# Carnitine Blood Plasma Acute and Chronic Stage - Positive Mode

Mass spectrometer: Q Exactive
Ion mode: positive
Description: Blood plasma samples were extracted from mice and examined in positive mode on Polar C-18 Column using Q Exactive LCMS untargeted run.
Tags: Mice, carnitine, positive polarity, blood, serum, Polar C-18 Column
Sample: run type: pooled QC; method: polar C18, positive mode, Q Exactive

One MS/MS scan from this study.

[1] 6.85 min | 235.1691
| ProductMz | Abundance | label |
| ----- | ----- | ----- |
| 235.1689 | 1.000 | C15H23O2+ (precursor) |
| 57.0706 | 0.308 | C4H9+ |
| 179.1065 | 0.224 | C11H15O2+ (C4H8 lost) |
| 123.0443 | 0.023 | C7H7O2+ |
| 95.0496 | 0.010 |  |
| 219.1377 | 0.005 |  |
| 95.0859 | 0.005 |  |

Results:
1 (235.1691): Ion formula C15H23O2+; adduct and structure open.
